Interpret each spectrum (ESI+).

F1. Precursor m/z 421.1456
(100.0758,16)[C5H10NO+]  (117.1024,11)[C5H13N2O+]  (128.0343,9)[C5H6NO3+]  (146.0814,5)[C6H12NO3+]  (155.1181,5)[C8H15N2O+]
(180.0657,7)[C9H10NO3+]  (194.0815,15)[C10H12NO3+]  (198.0764,8)[C9H12NO4+]  (204.0657,7)[C11H10NO3+]  (208.0608,6)[C10H10NO4+]
(215.1030,89)[C9H15N2O4+]  (216.1069,4)  (222.0764,8)[C11H12NO4+]  (227.1029,13)[C10H15N2O4+]  (233.1136,4)
(236.0923,4)  (237.0869,6)[C11H13N2O4+]  (254.1026,9)[C12H16NO5+]  (269.1135,6)[C12H17N2O5+]  (287.1242,16)[C12H19N2O6+]
(290.1139,4)  (307.0929,47)[C14H15N2O6+]  (308.0964,4)  (317.0772,27)[C15H13N2O6+]  (325.1035,100)[C14H17N2O7+ (loss of C2H8O4)]
(326.1068,9)  (335.0878,62)[C15H15N2O7+ (loss of CH10O4)]  (336.0907,7)  (343.1145,5)[C14H19N2O8+ (loss of C2H6O3)]  (349.1037,15)[C16H17N2O7+ (loss of H8O4)]
(353.0976,5)[C15H17N2O8+ (loss of CH8O3)]  (357.1306,5)[C15H21N2O8+ (loss of CH2O2 + H2O)]  (360.1927,3)  (367.1142,31)[C16H19N2O8+ (loss of 3 H2O)]  (377.2184,6)
(385.1247,18)[C16H21N2O9+ (loss of 2 H2O)]
Annotation: Formula C16H24N2O11 ([M+H]+), rings plus double bonds: 6. No structure assigned. It comes off at 1.5 min.

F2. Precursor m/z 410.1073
(110.0714,2)  (120.0808,1)  (136.0759,3)[C8H10NO+]  (143.0317,2)  (166.0866,2)
(182.0813,3)[C9H12NO3+]  (217.0825,2)  (229.1186,3)  (251.1031,6)[C12H15N2O4+]  (276.0496,4)
(290.0652,51)  (291.0690,4)  (297.1085,13)  (327.0641,2)  (345.0752,1)
(392.0972,2)  (410.1077,100)[C17H17N5NaO6+ precursor]
Annotation: Ion C17H17N5NaO6+, likely [M+Na]+ of C17H17N5O6; structure open. Likely class: Pteridines and derivatives. It comes off at 1.9 min.
Possible structures for C17H17N5O6 [M+Na]+ (probability): Cc1cc2nc3c(=O)[nH]c(=O)nc-3n(CC(O)C(O)C(O)CO)c2cc1C#N, p=11% | something else, p=89%

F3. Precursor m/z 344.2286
(116.0708,37)  (133.0861,100)[C6H13O3+]  (134.0895,4)  (136.0760,2)  (165.1388,4)
(177.1124,24)[C8H17O4+]  (183.1132,2)  (189.0871,3)  (199.1079,10)  (201.1236,23)
(213.1237,6)  (221.1387,3)  (227.1029,3)  (239.1493,6)[C10H23O6+]  (254.1502,3)
(272.1603,2)  (282.1818,2)  (283.1753,7)[C12H27O7+ (loss of C2H7NO)]  (298.1765,3)  (325.1873,3)
(327.2018,31)[C14H31O8+ (loss of NH3)]  (328.2054,4)
Annotation: Composition C14H34NO8+; not identified further. Likely class: Organooxygen compounds. It comes off at 2.0 min.

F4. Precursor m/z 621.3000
(100.0759,16)[C5H10NO+]  (110.0715,51)[C5H8N3+]  (117.1024,7)[C5H13N2O+]  (164.0821,21)[C8H10N3O+]  (215.1031,100)[C9H15N2O4+]
(216.1070,8)  (227.1031,7)[C10H15N2O4+]  (233.1136,31)[C15H15F2+]  (264.1460,14)  (292.1409,27)
(307.0930,9)  (310.1514,13)[C13H20N5O4+]  (325.1034,32)  (335.0880,27)  (343.1138,8)
(353.0986,7)  (407.1681,18)[C23H21F2N4O+]  (449.2168,8)  (451.1833,14)[C26H25F2N2O3+]  (469.1939,16)
(487.2042,8)  (490.2042,18)  (508.2153,18)  (531.1727,17)  (549.1832,26)
(567.1939,33)  (568.1978,8)  (575.2932,13)[C32H37F2N6O2+ (loss of CH2O2)]  (577.2741,7)[C31H35F2N6O3+ (loss of C2H4O)]  (585.2045,15)
(585.2792,7)[C33H35F2N6O2+ (loss of 2 H2O)]  (593.3055,31)[C32H39F2N6O3+ (loss of CO)]  (603.2184,8)  (603.2894,50)[C33H37F2N6O3+ (loss of H2O)]  (604.2930,12)
(621.2999,71)[C33H39F2N6O4+ precursor]
Annotation: Best formula C33H38F2N6O4 as [M+H]+; not identified further. It comes off at 2.1 min.

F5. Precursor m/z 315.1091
(159.0919,3)[C10H11N2+]  (184.0873,3)[C11H10N3+]  (214.0978,4)[C12H12N3O+]  (216.1137,2)[C12H14N3O+ (loss of C3HNO3)]  (258.0878,18)[C13H12N3O3+ (loss of C2H3NO)]
(259.0915,1)  (272.1034,5)[C14H14N3O3+ (loss of HNCO)]  (283.0830,36)[C14H11N4O3+ (loss of CH4O)]  (284.0867,3)  (315.1092,100)[C15H15N4O4+ precursor]
Annotation: Ion C15H15N4O4+, likely [M+H]+ of C15H14N4O4; structure open. Likely class: Pteridines and derivatives. It comes off at 3.1 min.

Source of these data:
Organism or sample type: Chryseobacterium sp. YR221
Instrument: Q Exactive
Preparation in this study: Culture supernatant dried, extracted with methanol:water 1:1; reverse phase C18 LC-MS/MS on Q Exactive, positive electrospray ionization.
Run details: material: culture supernatant; method: C18 reverse phase, positive mode, Q Exactive; extract: methanol-water (1:1); medium: R2A; strain: Chryseobacterium sp. YR221
Project: Populus trees 153 microbial isolates
Tags: Populus tree, Plant-microbiome
MassIVE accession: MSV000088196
